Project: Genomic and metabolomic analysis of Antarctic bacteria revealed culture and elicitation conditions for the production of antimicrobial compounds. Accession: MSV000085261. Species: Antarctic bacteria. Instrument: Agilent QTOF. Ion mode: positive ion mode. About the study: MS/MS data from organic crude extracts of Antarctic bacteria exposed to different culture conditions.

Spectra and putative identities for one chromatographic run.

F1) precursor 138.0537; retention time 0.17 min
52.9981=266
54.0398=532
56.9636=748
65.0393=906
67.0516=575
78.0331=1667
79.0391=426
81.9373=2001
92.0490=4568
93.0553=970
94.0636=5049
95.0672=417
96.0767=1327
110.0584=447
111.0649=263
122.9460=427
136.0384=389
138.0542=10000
The ion is C7H8NO2+. Likely class: Pyridines and derivatives.
Assigned peaks: 138.0542 = C7H8NO2+ (precursor); 110.0584 = C6H8NO+; 94.0636 = C6H8N+; 92.0490 = C6H6N+; 78.0331 = C5H4N+; 65.0393 = C5H5+

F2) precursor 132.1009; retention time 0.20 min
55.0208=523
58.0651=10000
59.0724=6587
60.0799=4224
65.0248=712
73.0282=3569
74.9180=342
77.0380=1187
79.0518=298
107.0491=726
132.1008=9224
Ion C6H14NO2+, likely [M+H]+ of C6H13NO2; structure open.
Structure candidates for C6H13NO2 [M+H]+, most likely first: Beta-alanine betaine, C[N+](C)(C)CCC(=O)[O-] 0.56; not listed 0.44
Assigned peaks: 132.1008 = C6H14NO2+ (precursor); 73.0282 = C3H5O2+; 60.0799 = C3H10N+; 58.0651 = C3H8N+

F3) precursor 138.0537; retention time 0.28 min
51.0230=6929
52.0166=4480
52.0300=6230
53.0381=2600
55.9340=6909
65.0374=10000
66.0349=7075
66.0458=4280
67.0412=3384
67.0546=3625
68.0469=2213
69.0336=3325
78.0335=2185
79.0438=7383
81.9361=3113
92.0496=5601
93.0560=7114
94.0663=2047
The ion is C7H8NO2+. Likely class: Pyridines and derivatives.
Assigned peaks: 94.0663 = C6H8N+; 92.0496 = C6H6N+; 78.0335 = C5H4N+; 69.0336 = C4H5O+; 67.0546 = C5H7+; 66.0349 = C4H4N+; 65.0374 = C5H5+; 53.0381 = C4H5+; 52.0166 = C3H2N+; 51.0230 = C4H3+

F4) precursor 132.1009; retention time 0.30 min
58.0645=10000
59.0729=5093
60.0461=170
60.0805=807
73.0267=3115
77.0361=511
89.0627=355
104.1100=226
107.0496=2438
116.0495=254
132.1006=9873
Ion C6H14NO2+, likely [M+H]+ of C6H13NO2; structure open.
Structure candidates for C6H13NO2 [M+H]+, most likely first: Beta-alanine betaine, C[N+](C)(C)CCC(=O)[O-] 0.56; not listed 0.44
Assigned peaks: 132.1006 = C6H14NO2+ (precursor); 73.0267 = C3H5O2+; 60.0805 = C3H10N+; 58.0645 = C3H8N+

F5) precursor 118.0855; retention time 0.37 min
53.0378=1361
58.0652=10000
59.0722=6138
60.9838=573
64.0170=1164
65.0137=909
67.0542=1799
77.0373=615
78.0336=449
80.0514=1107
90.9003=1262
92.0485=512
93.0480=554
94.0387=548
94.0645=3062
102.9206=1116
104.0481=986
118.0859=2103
The ion is C5H12NO2+.
Assigned peaks: 118.0859 = C5H12NO2+ (precursor); 58.0652 = C3H8N+; 53.0378 = C4H5+

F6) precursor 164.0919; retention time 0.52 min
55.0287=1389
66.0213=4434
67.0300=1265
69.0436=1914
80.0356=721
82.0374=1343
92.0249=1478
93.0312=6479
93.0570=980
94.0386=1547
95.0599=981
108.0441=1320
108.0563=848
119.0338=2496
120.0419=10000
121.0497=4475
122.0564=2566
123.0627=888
Formula C7H9N5, ion [M+H]+. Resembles 6-dimethylaminopurine (c12nc[nH]c1ncnc2N(C)C) but not peak for peak; possibly an isomer. Compound class: Organoheterocyclic compounds > Imidazopyrimidines.
Assigned peaks: 121.0497 = C5H5N4+; 119.0338 = C5H3N4+; 108.0563 = C5H6N3+; 95.0599 = C5H7N2+; 94.0386 = C4H4N3+; 92.0249 = C4H2N3+; 69.0436 = C3H5N2+; 67.0300 = C3H3N2+; 55.0287 = C2H3N2+

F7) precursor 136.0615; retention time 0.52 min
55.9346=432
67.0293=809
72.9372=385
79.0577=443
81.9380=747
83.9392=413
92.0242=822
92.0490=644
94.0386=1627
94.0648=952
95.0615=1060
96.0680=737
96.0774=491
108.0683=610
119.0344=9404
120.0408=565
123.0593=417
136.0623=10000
The ion is C5H6N5+. Likely class: Imidazopyrimidines.
Assigned peaks: 136.0623 = C5H6N5+ (precursor); 119.0344 = C5H3N4+; 94.0386 = C4H4N3+; 92.0242 = C4H2N3+; 67.0293 = C3H3N2+

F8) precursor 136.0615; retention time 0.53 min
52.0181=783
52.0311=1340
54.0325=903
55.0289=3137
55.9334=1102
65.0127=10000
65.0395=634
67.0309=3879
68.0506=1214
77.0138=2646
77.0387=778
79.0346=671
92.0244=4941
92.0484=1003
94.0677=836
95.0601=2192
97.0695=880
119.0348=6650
Level 3: C5H5N5 | [M+H]+ | Adenine or isomer | Nc1nc[nH]c2ncnc1-2. Belongs to Organoheterocyclic compounds > Imidazopyrimidines.
Assigned peaks: 119.0348 = C5H3N4+; 92.0244 = C4H2N3+; 77.0138 = C4HN2+; 65.0127 = C3HN2+; 55.0289 = C2H3N2+

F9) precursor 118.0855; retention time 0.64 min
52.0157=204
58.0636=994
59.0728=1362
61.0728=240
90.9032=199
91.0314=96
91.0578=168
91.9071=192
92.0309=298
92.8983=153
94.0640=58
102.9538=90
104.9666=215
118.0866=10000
The ion is C5H12NO2+. Likely class: Carboxylic acids and derivatives.
Assigned peaks: 118.0866 = C5H12NO2+ (precursor); 58.0636 = C3H8N+

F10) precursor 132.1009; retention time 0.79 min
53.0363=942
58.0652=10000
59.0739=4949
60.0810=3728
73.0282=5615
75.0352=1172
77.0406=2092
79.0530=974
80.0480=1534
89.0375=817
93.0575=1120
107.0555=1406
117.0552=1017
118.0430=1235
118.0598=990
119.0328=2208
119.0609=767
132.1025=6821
The ion is C6H14NO2+.
Structure candidates, most likely first: (2-hydroxy-3-oxopropyl)-trimethylazanium, C[N+](C)(C)CC(O)C=O as [M]+ 0.18; Beta-alanine betaine, C[N+](C)(C)CCC(=O)[O-] as [M+H]+ 0.08; not listed 0.74
Assigned peaks: 132.1025 = C6H14NO2+ (precursor); 80.0480 = C5H6N+; 79.0530 = C6H7+; 73.0282 = C3H5O2+; 60.0810 = C3H10N+; 58.0652 = C3H8N+

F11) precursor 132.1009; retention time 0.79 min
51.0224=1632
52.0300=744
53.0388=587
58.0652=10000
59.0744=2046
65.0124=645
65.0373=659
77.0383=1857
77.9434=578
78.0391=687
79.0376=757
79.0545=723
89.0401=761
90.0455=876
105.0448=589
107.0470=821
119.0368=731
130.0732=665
The ion is C6H14NO2+.
Assigned peaks: 79.0545 = C6H7+; 65.0373 = C5H5+; 58.0652 = C3H8N+; 53.0388 = C4H5+; 51.0224 = C4H3+

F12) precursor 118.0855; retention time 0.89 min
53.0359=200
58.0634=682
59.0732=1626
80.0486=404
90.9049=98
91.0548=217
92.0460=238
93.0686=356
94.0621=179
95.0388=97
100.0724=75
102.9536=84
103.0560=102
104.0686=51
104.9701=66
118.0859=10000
The ion is C5H12NO2+. Likely class: Carboxylic acids and derivatives.
Assigned peaks: 118.0859 = C5H12NO2+ (precursor); 58.0634 = C3H8N+

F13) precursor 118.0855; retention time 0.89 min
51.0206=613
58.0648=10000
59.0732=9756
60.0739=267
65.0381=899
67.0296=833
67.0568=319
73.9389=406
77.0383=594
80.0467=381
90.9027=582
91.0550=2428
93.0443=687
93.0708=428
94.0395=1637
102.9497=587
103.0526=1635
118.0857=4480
The ion is C5H12NO2+. Likely class: Carboxylic acids and derivatives.
Assigned peaks: 118.0857 = C5H12NO2+ (precursor); 65.0381 = C5H5+; 58.0648 = C3H8N+

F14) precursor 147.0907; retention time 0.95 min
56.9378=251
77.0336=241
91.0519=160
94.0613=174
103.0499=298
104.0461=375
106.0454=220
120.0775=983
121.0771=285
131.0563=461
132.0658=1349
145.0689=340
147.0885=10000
Not annotated.

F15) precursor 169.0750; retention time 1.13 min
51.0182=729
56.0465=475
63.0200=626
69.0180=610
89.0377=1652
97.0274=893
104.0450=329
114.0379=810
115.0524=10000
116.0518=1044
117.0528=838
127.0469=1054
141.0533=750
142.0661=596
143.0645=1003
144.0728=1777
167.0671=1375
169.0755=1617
Ion C11H9N2+, likely [M+H]+ of C11H8N2; structure open.
Assigned peaks: 169.0755 = C11H9N2+ (precursor); 142.0661 = C10H8N+; 115.0524 = C9H7+; 89.0377 = C7H5+

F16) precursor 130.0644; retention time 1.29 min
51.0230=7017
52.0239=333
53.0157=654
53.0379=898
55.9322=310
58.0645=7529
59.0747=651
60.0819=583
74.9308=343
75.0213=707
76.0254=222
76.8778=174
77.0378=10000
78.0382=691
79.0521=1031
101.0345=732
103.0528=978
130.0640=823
The ion is C9H8N+.
Assigned peaks: 130.0640 = C9H8N+ (precursor); 103.0528 = C8H7+; 77.0378 = C6H5+; 53.0379 = C4H5+; 51.0230 = C4H3+

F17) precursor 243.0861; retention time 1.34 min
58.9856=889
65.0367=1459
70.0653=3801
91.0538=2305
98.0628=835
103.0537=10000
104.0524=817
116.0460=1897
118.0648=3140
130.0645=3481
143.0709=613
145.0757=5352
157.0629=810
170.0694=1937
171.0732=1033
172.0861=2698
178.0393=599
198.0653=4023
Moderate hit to lumichrome, Cc1cc2nc3nc(O)nc(O)c3nc2cc1C; C12H10N4O2 as [M+H]+. The formula is firmer than the structure. Belongs to Pteridines and derivatives.
Assigned peaks: 198.0653 = C11H8N3O+; 172.0861 = C10H10N3+; 170.0694 = C10H8N3+; 145.0757 = C9H9N2+; 130.0645 = C9H8N+; 118.0648 = C8H8N+; 116.0460 = C3H6N3O2+; 103.0537 = C8H7+; 91.0538 = C7H7+

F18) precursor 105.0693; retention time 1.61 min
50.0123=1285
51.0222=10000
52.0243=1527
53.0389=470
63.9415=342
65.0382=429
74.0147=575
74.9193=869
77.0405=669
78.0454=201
The ion is C8H9+.
Assigned peaks: 65.0382 = C5H5+; 53.0389 = C4H5+; 51.0222 = C4H3+

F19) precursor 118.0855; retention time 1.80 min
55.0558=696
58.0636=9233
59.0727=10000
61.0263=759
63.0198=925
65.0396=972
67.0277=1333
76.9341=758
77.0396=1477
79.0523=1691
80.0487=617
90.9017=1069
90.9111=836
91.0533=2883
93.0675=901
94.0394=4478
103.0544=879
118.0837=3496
The ion is C5H12NO2+. Likely class: Carboxylic acids and derivatives.
Assigned peaks: 65.0396 = C5H5+; 58.0636 = C3H8N+

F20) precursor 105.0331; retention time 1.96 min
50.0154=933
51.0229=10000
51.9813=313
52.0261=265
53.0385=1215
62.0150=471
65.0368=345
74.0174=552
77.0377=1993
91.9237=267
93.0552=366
Tentative composition C7H5O+.
Assigned peaks: 77.0377 = C6H5+; 51.0229 = C4H3+

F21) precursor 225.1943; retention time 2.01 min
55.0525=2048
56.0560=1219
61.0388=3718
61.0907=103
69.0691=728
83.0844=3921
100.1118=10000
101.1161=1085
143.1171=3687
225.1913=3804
C13H24N2O, seen as [M+H]+. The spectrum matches Dicyclohexylurea, O=C(NC1CCCCC1)NC1CCCCC1 (MSI level 2). Belongs to Organic acids and derivatives / Organic carbonic acids and derivatives.
Assigned peaks: 143.1171 = C7H15N2O+ (*NC(=O)NC1CCCCC1); 100.1118 = C6H14N+ (*NC1CCCCC1); 83.0844 = C6H11+ (*C1CCCCC1); 55.0525 = C4H7+

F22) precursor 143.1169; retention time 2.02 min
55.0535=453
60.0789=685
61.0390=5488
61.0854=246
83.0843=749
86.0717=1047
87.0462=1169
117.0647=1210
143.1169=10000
The ion is C7H15N2O+. Possibly formed in the source.
Assigned peaks: 143.1169 = C7H15N2O+ (precursor); 83.0843 = C6H11+; 60.0789 = C3H10N+; 55.0535 = C4H7+

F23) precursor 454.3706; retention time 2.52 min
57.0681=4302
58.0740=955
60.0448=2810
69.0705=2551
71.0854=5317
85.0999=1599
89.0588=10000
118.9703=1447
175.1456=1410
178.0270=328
The ion is C23H52NO7+. Likely class: Organooxygen compounds.
Assigned peaks: 89.0588 = C4H9O2+; 85.0999 = C6H13+; 71.0854 = C5H11+; 69.0705 = C5H9+; 57.0681 = C4H9+

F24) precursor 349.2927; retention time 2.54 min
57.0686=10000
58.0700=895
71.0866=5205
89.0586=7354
Ion C19H41O5+, likely [M+H]+ of C19H40O5; structure open. Likely class: Organooxygen compounds.
Structure candidates for C19H40O5 [M+H]+, most likely first: 2-[2-[2-(2-undecoxyethoxy)ethoxy]ethoxy]ethanol, CCCCCCCCCCCOCCOCCOCCOCCO 0.48; 2-[2-[2-[2-(8-methyldecoxy)ethoxy]ethoxy]ethoxy]ethanol, CCC(C)CCCCCCCOCCOCCOCCOCCO 0.12; 2-[2-[2-[2-(3-methyldecoxy)ethoxy]ethoxy]ethoxy]ethanol, CCCCCCCC(C)CCOCCOCCOCCOCCO 0.06; 2-[2-[2-[2-(4-methyldecoxy)ethoxy]ethoxy]ethoxy]ethanol, CCCCCCC(C)CCCOCCOCCOCCOCCO 0.05; not listed 0.29
Assigned peaks: 71.0866 = C5H11+; 57.0686 = C4H9+

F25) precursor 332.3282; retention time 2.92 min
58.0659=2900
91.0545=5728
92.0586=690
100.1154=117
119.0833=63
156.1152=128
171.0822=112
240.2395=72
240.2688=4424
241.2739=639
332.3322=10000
Benzyl-dimethyl-tetradecylammonium, CCCCCCCCCCCCCC[N+](C)(C)Cc1ccccc1 or a close isomer (C23H42N, [M]+). Likely class: Benzene and substituted derivatives.
Structure candidates for C23H42N [M]+, most likely first: Benzyl-dimethyl-tetradecylammonium, CCCCCCCCCCCCCC[N+](C)(C)Cc1ccccc1 0.97; not listed 0.03
Assigned peaks: 332.3322 = C23H42N+ (precursor); 240.2688 = C16H34N+; 91.0545 = C7H7+; 58.0659 = C3H8N+

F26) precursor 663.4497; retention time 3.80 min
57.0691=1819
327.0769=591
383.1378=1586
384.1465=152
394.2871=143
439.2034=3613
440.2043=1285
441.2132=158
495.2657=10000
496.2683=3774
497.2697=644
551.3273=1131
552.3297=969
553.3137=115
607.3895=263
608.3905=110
Level 3: C42H63O4P | [M+H]+ | Tris(2,4-di-tert-butylphenyl)phosphate or isomer | CC(C)(C)c1ccc(OP(=O)(Oc2ccc(C(C)(C)C)cc2C(C)(C)C)Oc2ccc(C(C)(C)C)cc2C(C)(C)C)c(C(C)(C)C)c1. Belongs to Organic acids and derivatives > Organic phosphoric acids and derivatives.
Assigned peaks: 607.3895 = C38H56O4P+; 551.3273 = C34H48O4P+; 495.2657 = C30H40O4P+; 441.2132 = C26H34O4P+; 439.2034 = C26H32O4P+; 383.1378 = C22H24O4P+

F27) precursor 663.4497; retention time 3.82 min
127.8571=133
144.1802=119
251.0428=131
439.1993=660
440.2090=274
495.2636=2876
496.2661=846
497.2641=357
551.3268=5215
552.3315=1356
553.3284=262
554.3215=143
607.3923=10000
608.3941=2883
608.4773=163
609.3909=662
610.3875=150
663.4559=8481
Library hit: Tris(2,4-di-tert-butylphenyl)phosphate; C42H63O4P; [M+H]+; CC(C)(C)c1ccc(OP(=O)(Oc2ccc(C(C)(C)C)cc2C(C)(C)C)Oc2ccc(C(C)(C)C)cc2C(C)(C)C)c(C(C)(C)C)c1. Stereochemistry is not determined. (Organic acids and derivatives > Organic phosphoric acids and derivatives).
Assigned peaks: 663.4559 = C42H64O4P+ (precursor); 607.3923 = C38H56O4P+; 551.3268 = C34H48O4P+; 495.2636 = C30H40O4P+; 439.1993 = C26H32O4P+

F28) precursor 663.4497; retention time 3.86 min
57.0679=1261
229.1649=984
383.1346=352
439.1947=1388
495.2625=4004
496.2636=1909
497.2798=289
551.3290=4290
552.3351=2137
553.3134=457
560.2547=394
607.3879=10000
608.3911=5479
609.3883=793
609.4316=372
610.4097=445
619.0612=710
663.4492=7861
C42H63O4P, [M+H]+: Tris(2,4-di-tert-butylphenyl)phosphate or an isomer (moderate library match). CC(C)(C)c1ccc(OP(=O)(Oc2ccc(C(C)(C)C)cc2C(C)(C)C)Oc2ccc(C(C)(C)C)cc2C(C)(C)C)c(C(C)(C)C)c1. Class: Organic phosphoric acids and derivatives.
Assigned peaks: 663.4492 = C42H64O4P+ (precursor); 607.3879 = C38H56O4P+; 551.3290 = C34H48O4P+; 495.2625 = C30H40O4P+

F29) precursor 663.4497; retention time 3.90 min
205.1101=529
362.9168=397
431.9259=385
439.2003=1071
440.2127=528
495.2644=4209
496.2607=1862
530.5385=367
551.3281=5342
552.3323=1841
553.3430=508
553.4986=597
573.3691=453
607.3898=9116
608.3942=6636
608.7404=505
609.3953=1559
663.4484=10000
Formula C42H63O4P, ion [M+H]+. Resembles Tris(2,4-di-tert-butylphenyl)phosphate (CC(C)(C)c1ccc(OP(=O)(Oc2ccc(C(C)(C)C)cc2C(C)(C)C)Oc2ccc(C(C)(C)C)cc2C(C)(C)C)c(C(C)(C)C)c1) but not peak for peak; possibly an isomer. Compound class: Organic acids and derivatives > Organic phosphoric acids and derivatives.
Assigned peaks: 663.4484 = C42H64O4P+ (precursor); 607.3898 = C38H56O4P+; 551.3281 = C34H48O4P+; 495.2644 = C30H40O4P+; 439.2003 = C26H32O4P+
